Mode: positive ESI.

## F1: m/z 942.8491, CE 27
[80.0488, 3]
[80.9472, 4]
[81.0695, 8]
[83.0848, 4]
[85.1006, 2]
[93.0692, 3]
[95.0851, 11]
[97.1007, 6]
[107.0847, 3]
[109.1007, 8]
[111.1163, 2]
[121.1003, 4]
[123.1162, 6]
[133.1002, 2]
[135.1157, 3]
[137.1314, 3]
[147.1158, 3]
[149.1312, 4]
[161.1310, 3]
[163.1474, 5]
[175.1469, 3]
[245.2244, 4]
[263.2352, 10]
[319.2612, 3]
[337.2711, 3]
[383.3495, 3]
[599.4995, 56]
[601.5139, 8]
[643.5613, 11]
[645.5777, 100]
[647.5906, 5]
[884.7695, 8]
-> [M+NH4]+ of TG 57:4, C60H108O6 (rule-based lipid annotation). Eluted at 15.5 min.
Assigned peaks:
- 884.7695 = C56H102NO6+
- 647.5906 = C42H79O4+
- 645.5777 = C42H77O4+
- 643.5613 = C42H75O4+
- 601.5139 = C39H69O4+
- 599.4995 = C39H67O4+
- 263.2352 = C18H31O+
- 163.1474 = C12H19+
- 123.1162 = C9H15+
- 109.1007 = C8H13+
- 97.1007 = C7H13+
- 95.0851 = C7H11+
- 81.0695 = C6H9+

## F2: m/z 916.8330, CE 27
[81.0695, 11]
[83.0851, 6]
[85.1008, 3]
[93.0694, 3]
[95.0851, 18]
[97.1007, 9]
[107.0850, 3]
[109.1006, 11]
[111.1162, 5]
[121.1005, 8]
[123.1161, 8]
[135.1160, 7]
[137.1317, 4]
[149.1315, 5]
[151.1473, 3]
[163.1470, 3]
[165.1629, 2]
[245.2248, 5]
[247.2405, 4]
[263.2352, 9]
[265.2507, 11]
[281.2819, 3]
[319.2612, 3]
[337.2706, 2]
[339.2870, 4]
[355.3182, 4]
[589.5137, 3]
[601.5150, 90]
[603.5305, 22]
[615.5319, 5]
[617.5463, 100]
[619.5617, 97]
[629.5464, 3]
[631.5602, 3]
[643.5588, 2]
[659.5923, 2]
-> [M+NH4]+ of TG 55:3, C58H106O6 (rule-based lipid annotation). Eluted at 15.5 min.
Assigned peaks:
- 619.5617 = C40H75O4+
- 617.5463 = C40H73O4+
- 615.5319 = C40H71O4+
- 603.5305 = C39H71O4+
- 601.5150 = C39H69O4+
- 265.2507 = C18H33O+
- 263.2352 = C18H31O+
- 245.2248 = C18H29+
- 149.1315 = C11H17+
- 137.1317 = C10H17+
- 135.1160 = C10H15+
- 123.1161 = C9H15+
- 121.1005 = C9H13+
- 111.1162 = C8H15+
- 109.1006 = C8H13+
- 97.1007 = C7H13+
- 95.0851 = C7H11+
- 83.0851 = C6H11+
- 81.0695 = C6H9+

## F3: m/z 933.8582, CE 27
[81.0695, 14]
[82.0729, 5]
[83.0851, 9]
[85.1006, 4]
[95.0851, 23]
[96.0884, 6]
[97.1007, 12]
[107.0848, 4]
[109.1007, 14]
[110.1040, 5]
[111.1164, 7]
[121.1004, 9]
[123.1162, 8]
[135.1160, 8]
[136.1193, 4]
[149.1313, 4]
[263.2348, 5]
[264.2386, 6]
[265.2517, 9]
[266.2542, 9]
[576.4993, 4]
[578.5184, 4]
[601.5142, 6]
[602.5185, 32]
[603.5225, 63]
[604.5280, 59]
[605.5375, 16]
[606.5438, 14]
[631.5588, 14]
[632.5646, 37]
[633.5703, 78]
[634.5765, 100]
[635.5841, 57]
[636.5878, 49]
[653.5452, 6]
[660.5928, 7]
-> Ion formula C58H113N2O6+; adduct and structure open. This ion alone may not settle the call. Eluted at 15.6 min.
Assigned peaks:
- 660.5928 = C42H78NO4+
- 653.5452 = C38H73N2O6+
- 636.5878 = C40H78NO4+
- 634.5765 = C40H76NO4+
- 633.5703 = C36H77N2O6+
- 606.5438 = C38H72NO4+
- 605.5375 = C38H71NO4+•
- 604.5280 = C38H70NO4+
- 603.5225 = C38H69NO4+•
- 601.5142 = C34H69N2O6+
- 576.4993 = C36H66NO4+
- 265.2517 = C18H33O+
- 263.2348 = C18H31O+
- 135.1160 = C10H15+
- 123.1162 = C9H15+
- 121.1004 = C9H13+
- 111.1164 = C8H15+
- 109.1007 = C8H13+
- 97.1007 = C7H13+
- 95.0851 = C7H11+
- 83.0851 = C6H11+
- 81.0695 = C6H9+

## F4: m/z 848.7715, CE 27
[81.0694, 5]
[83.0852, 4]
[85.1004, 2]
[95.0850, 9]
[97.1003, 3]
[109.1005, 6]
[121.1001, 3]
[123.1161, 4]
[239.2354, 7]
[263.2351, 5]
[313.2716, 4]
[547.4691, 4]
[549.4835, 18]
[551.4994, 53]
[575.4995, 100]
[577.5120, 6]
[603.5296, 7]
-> Level 3: TG 50:2 | C53H98O6 | [M+NH4]+. Eluted at 15.6 min.
Assigned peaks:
- 603.5296 = C39H71O4+
- 577.5120 = C37H69O4+
- 575.4995 = C37H67O4+
- 551.4994 = C35H67O4+
- 549.4835 = C35H65O4+
- 313.2716 = C19H37O3+
- 263.2351 = C18H31O+
- 239.2354 = C16H31O+
- 123.1161 = C9H15+
- 109.1005 = C8H13+
- 95.0850 = C7H11+
- 83.0852 = C6H11+
- 81.0694 = C6H9+

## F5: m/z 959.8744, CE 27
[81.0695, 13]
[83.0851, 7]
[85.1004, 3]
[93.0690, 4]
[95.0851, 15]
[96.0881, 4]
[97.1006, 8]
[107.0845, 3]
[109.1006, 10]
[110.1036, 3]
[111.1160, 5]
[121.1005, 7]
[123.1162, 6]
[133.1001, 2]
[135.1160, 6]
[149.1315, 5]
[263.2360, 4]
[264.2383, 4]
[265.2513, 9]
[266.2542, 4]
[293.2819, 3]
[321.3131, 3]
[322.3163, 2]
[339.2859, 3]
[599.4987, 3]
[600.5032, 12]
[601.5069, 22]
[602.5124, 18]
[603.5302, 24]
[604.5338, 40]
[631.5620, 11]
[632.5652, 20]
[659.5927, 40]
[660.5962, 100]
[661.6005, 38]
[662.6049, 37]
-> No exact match. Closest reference: TG 56:3 ([M+NH4]+ 930.8484), shifted by +29.0265 (+CH3N). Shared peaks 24, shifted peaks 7. Formula C60H111NO6, [M+NH4]+. Treat the relationship as a lead only. Eluted at 15.6 min.
Assigned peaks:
- 662.6049 = C42H80NO4+
- 602.5124 = C38H68NO4+
- 339.2859 = C21H39O3+
- 293.2819 = C20H37O+
- 265.2513 = C18H33O+
- 263.2360 = C18H31O+
- 149.1315 = C11H17+
- 135.1160 = C10H15+
- 133.1001 = C10H13+
- 123.1162 = C9H15+
- 121.1005 = C9H13+
- 111.1160 = C8H15+
- 109.1006 = C8H13+
- 107.0845 = C8H11+
- 97.1006 = C7H13+
- 95.0851 = C7H11+
- 93.0690 = C7H9+

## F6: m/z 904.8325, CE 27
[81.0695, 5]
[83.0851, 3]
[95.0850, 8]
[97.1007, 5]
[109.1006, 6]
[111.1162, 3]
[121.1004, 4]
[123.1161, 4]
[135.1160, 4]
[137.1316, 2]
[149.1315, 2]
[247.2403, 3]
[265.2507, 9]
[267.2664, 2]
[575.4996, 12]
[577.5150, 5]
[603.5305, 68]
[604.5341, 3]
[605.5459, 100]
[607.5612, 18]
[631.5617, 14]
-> triacylglycerol; TG 54:2; C57H106O6; [M+NH4]+. Only the total of carbons and double bonds is known. Eluted at 15.6 min.
Assigned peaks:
- 631.5617 = C41H75O4+
- 607.5612 = C39H75O4+
- 605.5459 = C39H73O4+
- 603.5305 = C39H71O4+
- 577.5150 = C37H69O4+
- 575.4996 = C37H67O4+
- 265.2507 = C18H33O+
- 109.1006 = C8H13+
- 97.1007 = C7H13+
- 95.0850 = C7H11+
- 81.0695 = C6H9+

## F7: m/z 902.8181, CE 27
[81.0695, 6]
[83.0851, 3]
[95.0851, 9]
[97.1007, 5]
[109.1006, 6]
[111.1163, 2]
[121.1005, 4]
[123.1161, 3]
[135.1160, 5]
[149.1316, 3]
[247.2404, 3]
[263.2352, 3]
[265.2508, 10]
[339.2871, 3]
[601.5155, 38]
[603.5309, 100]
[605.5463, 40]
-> Lipid: TG 54:3 (C57H104O6, [M+NH4]+). Only the total of carbons and double bonds is known. Eluted at 15.6 min.
Assigned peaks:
- 605.5463 = C39H73O4+
- 603.5309 = C39H71O4+
- 601.5155 = C39H69O4+
- 265.2508 = C18H33O+
- 135.1160 = C10H15+
- 121.1005 = C9H13+
- 109.1006 = C8H13+
- 97.1007 = C7H13+
- 95.0851 = C7H11+
- 81.0695 = C6H9+

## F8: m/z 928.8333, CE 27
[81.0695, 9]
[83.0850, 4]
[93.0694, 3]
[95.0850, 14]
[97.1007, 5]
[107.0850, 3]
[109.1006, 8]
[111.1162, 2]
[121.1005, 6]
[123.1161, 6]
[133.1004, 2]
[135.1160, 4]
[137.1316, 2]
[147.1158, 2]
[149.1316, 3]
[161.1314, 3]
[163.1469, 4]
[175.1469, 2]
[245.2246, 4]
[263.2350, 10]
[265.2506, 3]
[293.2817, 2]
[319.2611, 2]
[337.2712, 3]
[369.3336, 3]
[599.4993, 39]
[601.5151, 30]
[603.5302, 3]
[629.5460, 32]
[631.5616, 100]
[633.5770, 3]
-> triacylglycerol; TG 56:4; C59H106O6; [M+NH4]+. Sum composition; the individual chains are not resolved. Eluted at 15.6 min.
Assigned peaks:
- 631.5616 = C41H75O4+
- 629.5460 = C41H73O4+
- 601.5151 = C39H69O4+
- 599.4993 = C39H67O4+
- 263.2350 = C18H31O+
- 245.2246 = C18H29+
- 135.1160 = C10H15+
- 123.1161 = C9H15+
- 121.1005 = C9H13+
- 109.1006 = C8H13+
- 97.1007 = C7H13+
- 95.0850 = C7H11+
- 81.0695 = C6H9+

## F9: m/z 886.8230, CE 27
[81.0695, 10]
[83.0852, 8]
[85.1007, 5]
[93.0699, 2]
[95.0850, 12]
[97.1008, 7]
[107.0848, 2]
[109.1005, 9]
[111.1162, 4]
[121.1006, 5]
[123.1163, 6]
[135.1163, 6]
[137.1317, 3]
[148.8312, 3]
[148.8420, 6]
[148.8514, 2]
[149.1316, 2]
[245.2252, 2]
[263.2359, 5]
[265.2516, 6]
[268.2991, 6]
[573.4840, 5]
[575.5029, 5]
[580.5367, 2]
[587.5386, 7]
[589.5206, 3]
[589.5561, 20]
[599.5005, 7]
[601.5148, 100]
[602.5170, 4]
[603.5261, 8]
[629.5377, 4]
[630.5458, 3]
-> Ion C57H108NO5+, likely [M+NH4]+ of C57H104O5; structure open. Likely class: Glycerolipids. Eluted at 15.6 min.
Assigned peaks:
- 601.5148 = C39H69O4+
- 589.5561 = C39H73O3+
- 587.5386 = C39H71O3+
- 575.5029 = C37H67O4+
- 573.4840 = C37H65O4+
- 268.2991 = C18H38N+
- 265.2516 = C18H33O+
- 263.2359 = C18H31O+
- 135.1163 = C10H15+
- 123.1163 = C9H15+
- 121.1006 = C9H13+
- 109.1005 = C8H13+
- 97.1008 = C7H13+
- 95.0850 = C7H11+
- 85.1007 = C6H13+
- 83.0852 = C6H11+
- 81.0695 = C6H9+

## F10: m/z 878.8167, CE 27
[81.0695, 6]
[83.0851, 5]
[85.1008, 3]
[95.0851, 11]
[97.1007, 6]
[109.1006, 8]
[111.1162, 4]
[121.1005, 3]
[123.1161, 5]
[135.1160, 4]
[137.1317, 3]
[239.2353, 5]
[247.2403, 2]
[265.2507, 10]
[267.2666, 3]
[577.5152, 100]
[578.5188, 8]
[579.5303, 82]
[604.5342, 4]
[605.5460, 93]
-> Level 3: TG 52:1 | C55H104O6 | [M+NH4]+. Eluted at 15.6 min.
Assigned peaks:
- 605.5460 = C39H73O4+
- 579.5303 = C37H71O4+
- 577.5152 = C37H69O4+
- 265.2507 = C18H33O+
- 239.2353 = C16H31O+
- 123.1161 = C9H15+
- 109.1006 = C8H13+
- 97.1007 = C7H13+
- 95.0851 = C7H11+
- 83.0851 = C6H11+
- 81.0695 = C6H9+

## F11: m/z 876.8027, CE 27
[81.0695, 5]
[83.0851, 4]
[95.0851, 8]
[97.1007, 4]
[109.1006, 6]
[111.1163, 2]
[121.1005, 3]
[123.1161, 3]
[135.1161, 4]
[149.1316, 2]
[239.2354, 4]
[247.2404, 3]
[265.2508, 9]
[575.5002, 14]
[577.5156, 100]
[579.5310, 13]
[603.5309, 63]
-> Lipid: TG 52:2 (C55H102O6, [M+NH4]+). Eluted at 15.6 min.
Assigned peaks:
- 603.5309 = C39H71O4+
- 579.5310 = C37H71O4+
- 577.5156 = C37H69O4+
- 575.5002 = C37H67O4+
- 265.2508 = C18H33O+
- 239.2354 = C16H31O+
- 109.1006 = C8H13+
- 97.1007 = C7H13+
- 95.0851 = C7H11+
- 81.0695 = C6H9+

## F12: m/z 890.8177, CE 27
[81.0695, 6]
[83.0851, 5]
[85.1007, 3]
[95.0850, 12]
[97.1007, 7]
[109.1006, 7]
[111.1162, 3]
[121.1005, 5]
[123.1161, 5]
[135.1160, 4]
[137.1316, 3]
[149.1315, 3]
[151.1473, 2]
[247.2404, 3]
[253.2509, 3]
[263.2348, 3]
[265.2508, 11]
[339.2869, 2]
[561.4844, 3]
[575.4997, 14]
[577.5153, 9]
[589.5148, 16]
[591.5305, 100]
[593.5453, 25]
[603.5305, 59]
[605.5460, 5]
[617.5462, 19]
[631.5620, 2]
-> Lipid: TG 53:2 (C56H104O6, [M+NH4]+). Only the total of carbons and double bonds is known. Eluted at 15.6 min.
Assigned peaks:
- 617.5462 = C40H73O4+
- 605.5460 = C39H73O4+
- 603.5305 = C39H71O4+
- 593.5453 = C38H73O4+
- 591.5305 = C38H71O4+
- 589.5148 = C38H69O4+
- 577.5153 = C37H69O4+
- 575.4997 = C37H67O4+
- 265.2508 = C18H33O+
- 135.1160 = C10H15+
- 123.1161 = C9H15+
- 121.1005 = C9H13+
- 109.1006 = C8H13+
- 97.1007 = C7H13+
- 95.0850 = C7H11+
- 83.0851 = C6H11+
- 81.0695 = C6H9+

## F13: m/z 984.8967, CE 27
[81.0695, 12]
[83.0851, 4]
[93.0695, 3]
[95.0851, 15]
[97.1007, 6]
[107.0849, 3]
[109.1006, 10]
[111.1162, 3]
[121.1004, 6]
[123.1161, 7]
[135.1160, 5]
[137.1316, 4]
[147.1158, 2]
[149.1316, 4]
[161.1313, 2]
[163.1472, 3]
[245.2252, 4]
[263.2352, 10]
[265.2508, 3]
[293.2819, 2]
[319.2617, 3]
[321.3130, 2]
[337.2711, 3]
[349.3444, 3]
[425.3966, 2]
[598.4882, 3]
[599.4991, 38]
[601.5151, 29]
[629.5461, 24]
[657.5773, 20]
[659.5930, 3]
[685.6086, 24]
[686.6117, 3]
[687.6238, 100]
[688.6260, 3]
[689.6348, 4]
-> [M+NH4]+ of TG 60:4, C63H114O6 (rule-based lipid annotation). Only the total of carbons and double bonds is known. Eluted at 15.6 min.
Assigned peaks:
- 687.6238 = C45H83O4+
- 685.6086 = C45H81O4+
- 657.5773 = C43H77O4+
- 629.5461 = C41H73O4+
- 601.5151 = C39H69O4+
- 599.4991 = C39H67O4+
- 263.2352 = C18H31O+
- 135.1160 = C10H15+
- 123.1161 = C9H15+
- 121.1004 = C9H13+
- 109.1006 = C8H13+
- 97.1007 = C7H13+
- 95.0851 = C7H11+
- 83.0851 = C6H11+
- 81.0695 = C6H9+

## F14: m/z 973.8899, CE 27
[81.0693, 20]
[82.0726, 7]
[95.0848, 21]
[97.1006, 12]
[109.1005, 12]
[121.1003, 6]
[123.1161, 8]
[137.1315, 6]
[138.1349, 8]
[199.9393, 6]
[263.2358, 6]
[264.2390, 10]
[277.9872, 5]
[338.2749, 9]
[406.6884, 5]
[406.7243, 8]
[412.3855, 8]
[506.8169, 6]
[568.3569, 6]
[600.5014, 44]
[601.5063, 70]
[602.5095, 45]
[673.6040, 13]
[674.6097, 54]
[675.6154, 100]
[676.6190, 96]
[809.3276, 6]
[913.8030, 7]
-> Ion formula C61H117N2O6+; adduct and structure open. This ion alone may not settle the call. Eluted at 15.7 min.
Assigned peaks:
- 676.6190 = C43H82NO4+
- 675.6154 = C43H81NO4+•
- 674.6097 = C43H80NO4+
- 602.5095 = C38H68NO4+
- 601.5063 = C38H67NO4+•
- 263.2358 = C18H31O+
- 137.1315 = C10H17+
- 123.1161 = C9H15+
- 121.1003 = C9H13+
- 109.1005 = C8H13+
- 97.1006 = C7H13+
- 95.0848 = C7H11+
- 81.0693 = C6H9+

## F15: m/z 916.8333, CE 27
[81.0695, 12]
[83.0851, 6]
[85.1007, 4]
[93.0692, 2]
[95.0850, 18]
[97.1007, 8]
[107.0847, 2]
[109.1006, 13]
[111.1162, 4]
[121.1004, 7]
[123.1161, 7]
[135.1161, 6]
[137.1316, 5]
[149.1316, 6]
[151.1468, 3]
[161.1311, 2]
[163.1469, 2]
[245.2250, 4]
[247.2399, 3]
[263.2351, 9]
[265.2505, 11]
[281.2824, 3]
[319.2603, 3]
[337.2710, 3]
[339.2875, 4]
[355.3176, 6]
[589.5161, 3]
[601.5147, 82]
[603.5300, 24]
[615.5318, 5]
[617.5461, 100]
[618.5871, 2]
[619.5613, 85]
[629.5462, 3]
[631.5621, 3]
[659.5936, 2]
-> triacylglycerol; TG 55:3; C58H106O6; [M+NH4]+. Eluted at 15.7 min.
Assigned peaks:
- 619.5613 = C40H75O4+
- 617.5461 = C40H73O4+
- 615.5318 = C40H71O4+
- 603.5300 = C39H71O4+
- 601.5147 = C39H69O4+
- 355.3176 = C22H43O3+
- 265.2505 = C18H33O+
- 263.2351 = C18H31O+
- 149.1316 = C11H17+
- 137.1316 = C10H17+
- 135.1161 = C10H15+
- 123.1161 = C9H15+
- 121.1004 = C9H13+
- 111.1162 = C8H15+
- 109.1006 = C8H13+
- 97.1007 = C7H13+
- 95.0850 = C7H11+
- 83.0851 = C6H11+
- 81.0695 = C6H9+

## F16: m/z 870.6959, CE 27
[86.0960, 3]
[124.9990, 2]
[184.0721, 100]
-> Ion C50H97NO8P+, likely [M+H]+ of C50H96NO8P; structure open. Likely class: Glycerophospholipids. Eluted at 15.7 min.
Assigned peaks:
- 184.0721 = C5H15NO4P+

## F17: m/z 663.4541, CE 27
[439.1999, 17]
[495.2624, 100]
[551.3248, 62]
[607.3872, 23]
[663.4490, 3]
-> C42H63O4P, seen as [M+H]+. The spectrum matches Tris(2,4-di-tert-butylphenyl)phosphate, CC(C)(C)c1ccc(OP(=O)(Oc2ccc(C(C)(C)C)cc2C(C)(C)C)Oc2ccc(C(C)(C)C)cc2C(C)(C)C)c(C(C)(C)C)c1 (MSI level 2). (Organic acids and derivatives / Organic phosphoric acids and derivatives). Eluted at 15.7 min.
Assigned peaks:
- 663.4490 = C42H64O4P+ precursor
- 607.3872 = C38H56O4P+
- 551.3248 = C34H48O4P+
- 495.2624 = C30H40O4P+
- 439.1999 = C26H32O4P+

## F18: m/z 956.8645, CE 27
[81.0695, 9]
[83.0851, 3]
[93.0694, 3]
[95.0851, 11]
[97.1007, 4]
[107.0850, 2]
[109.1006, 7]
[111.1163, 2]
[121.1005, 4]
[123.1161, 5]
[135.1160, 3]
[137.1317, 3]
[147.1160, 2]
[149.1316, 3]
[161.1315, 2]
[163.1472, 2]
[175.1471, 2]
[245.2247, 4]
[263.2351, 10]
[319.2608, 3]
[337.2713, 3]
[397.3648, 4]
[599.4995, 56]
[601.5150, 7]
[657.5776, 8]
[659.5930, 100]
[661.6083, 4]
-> [M+NH4]+ of TG 58:4, C61H110O6 (rule-based lipid annotation). Eluted at 15.7 min.
Assigned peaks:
- 661.6083 = C43H81O4+
- 659.5930 = C43H79O4+
- 657.5776 = C43H77O4+
- 601.5150 = C39H69O4+
- 599.4995 = C39H67O4+
- 397.3648 = C25H49O3+
- 263.2351 = C18H31O+
- 245.2247 = C18H29+
- 123.1161 = C9H15+
- 121.1005 = C9H13+
- 109.1006 = C8H13+
- 95.0851 = C7H11+
- 81.0695 = C6H9+

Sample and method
Source: Helicoverpa armigera
MS platform: Thermo Fusion Tribrid Orbitrap
Treatment: artificial diet (control)
Method: positive mode
Material: whole larvae
Time: mid response (12-24 h)
Medium: artificial diet
Sample: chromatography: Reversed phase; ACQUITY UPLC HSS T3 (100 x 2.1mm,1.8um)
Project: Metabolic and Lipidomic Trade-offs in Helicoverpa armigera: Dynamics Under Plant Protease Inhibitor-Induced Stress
